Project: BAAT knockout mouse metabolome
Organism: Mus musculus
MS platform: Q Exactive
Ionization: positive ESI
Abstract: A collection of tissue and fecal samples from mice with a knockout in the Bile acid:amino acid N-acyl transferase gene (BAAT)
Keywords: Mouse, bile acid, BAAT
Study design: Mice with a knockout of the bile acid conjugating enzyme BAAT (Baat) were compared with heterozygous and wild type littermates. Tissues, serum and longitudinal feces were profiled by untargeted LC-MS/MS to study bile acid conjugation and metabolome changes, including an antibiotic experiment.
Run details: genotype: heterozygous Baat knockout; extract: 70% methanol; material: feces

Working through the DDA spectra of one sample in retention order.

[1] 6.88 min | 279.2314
55.054 = 0.21 <C4H7+>
67.054 = 0.85 <C5H7+>
69.070 = 0.25 <C5H9+>
79.054 = 0.20 <C6H7+>
81.070 = 1.00 <C6H9+>
93.070 = 0.26 <C7H9+>
95.085 = 0.88 <C7H11+>
109.101 = 0.36 <C8H13+>
261.221 = 0.20 <C18H29O+ (loss of H2O)>
279.231 = 0.77 <C18H31O2+ precursor>
Call: Composition C18H31O2+; not identified further. Class: Fatty Acyls. Estimated probability 1.00.

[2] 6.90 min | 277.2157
67.054 = 0.37 <C5H7+>
79.054 = 0.45 <C6H7+>
81.070 = 0.44 <C6H9+>
93.070 = 0.71 <C7H9+>
95.085 = 0.28 <C7H11+>
107.085 = 0.46 <C8H11+>
121.101 = 0.33 <C9H13+>
135.117 = 0.31 <C10H15+>
137.060 = 0.21 <C8H9O2+>
277.215 = 1.00 <C18H29O2+ precursor>
Call: Composition C18H29O2+; not identified further. Estimated probability 1.00.

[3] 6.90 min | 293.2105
55.054 = 0.14 <C4H7+>
67.054 = 0.13 <C5H7+>
81.070 = 0.12 <C6H9+>
95.049 = 0.23 <C6H7O+>
95.085 = 0.08 <C7H11+>
107.085 = 0.06 <C8H11+>
121.065 = 0.06 <C8H9O+>
125.096 = 0.09 <C8H13O+>
275.200 = 0.11 <C18H27O2+ (loss of H2O)>
293.211 = 1.00 <C18H29O3+ precursor>
Call: Composition C18H29O3+; not identified further. Estimated probability 1.00.

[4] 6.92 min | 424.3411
57.034 = 0.05 <C3H5O+>
60.081 = 0.16 <C3H10N+>
67.054 = 0.08 <C5H7+>
69.070 = 0.07 <C5H9+>
81.070 = 0.08 <C6H9+>
85.028 = 1.00 <C4H5O2+>
93.070 = 0.06 <C7H9+>
95.085 = 0.08 <C7H11+>
107.085 = 0.06 <C8H11+>
424.342 = 0.58 <C25H46NO4+ precursor>
Call: Composition C25H46NO4+; not identified further. Class: Fatty Acyls. Estimated probability 1.00.

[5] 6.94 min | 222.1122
58.065 = 0.68 <C3H8N+>
59.073 = 0.11
91.064 = 0.27
107.049 = 0.08 <C7H7O+>
118.041 = 0.18 <C8H6O+•>
119.049 = 0.60 <C8H7O+>
135.044 = 0.42 <C8H7O2+ (loss of C4H9NO)>
163.039 = 0.24 <C9H7O3+ (loss of C3H9N)>
178.123 = 0.36 <C11H16NO+ (loss of CO2)>
222.112 = 1.00 <C12H16NO3+ precursor>
Call: Composition C12H16NO3+; not identified further. Estimated probability 1.00.

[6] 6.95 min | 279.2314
55.054 = 0.18 <C4H7+>
67.054 = 0.87 <C5H7+>
69.070 = 0.24 <C5H9+>
79.054 = 0.25 <C6H7+>
81.070 = 1.00 <C6H9+>
93.070 = 0.27 <C7H9+>
95.085 = 0.88 <C7H11+>
109.101 = 0.34 <C8H13+>
121.101 = 0.18 <C9H13+>
279.231 = 0.68 <C18H31O2+ precursor>
Call: Composition C18H31O2+; not identified further. Class: Fatty Acyls. Estimated probability 1.00.

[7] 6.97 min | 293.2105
55.054 = 0.17 <C4H7+>
67.054 = 0.15 <C5H7+>
81.070 = 0.22 <C6H9+>
91.064 = 0.15
95.049 = 0.15 <C6H7O+>
95.085 = 0.18 <C7H11+>
125.096 = 0.15 <C8H13O+>
151.112 = 0.14 <C10H15O+>
275.200 = 0.20 <C18H27O2+ (loss of H2O)>
293.210 = 1.00 <C18H29O3+ precursor>
Call: Composition C18H29O3+; not identified further. Class: Fatty Acyls. Estimated probability 1.00.

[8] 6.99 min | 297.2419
55.054 = 0.25 <C4H7+>
67.054 = 0.74 <C5H7+>
69.070 = 0.36 <C5H9+>
81.070 = 1.00 <C6H9+>
93.070 = 0.32 <C7H9+>
95.085 = 0.88 <C7H11+>
109.101 = 0.36 <C8H13+>
121.101 = 0.28 <C9H13+>
279.231 = 0.87 <C18H31O2+ (loss of H2O)>
297.242 = 0.30 <C18H33O3+ precursor>
Call: FA 18:2;O, C18H32O3, [M+H]+ (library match). Belongs to fatty acid.
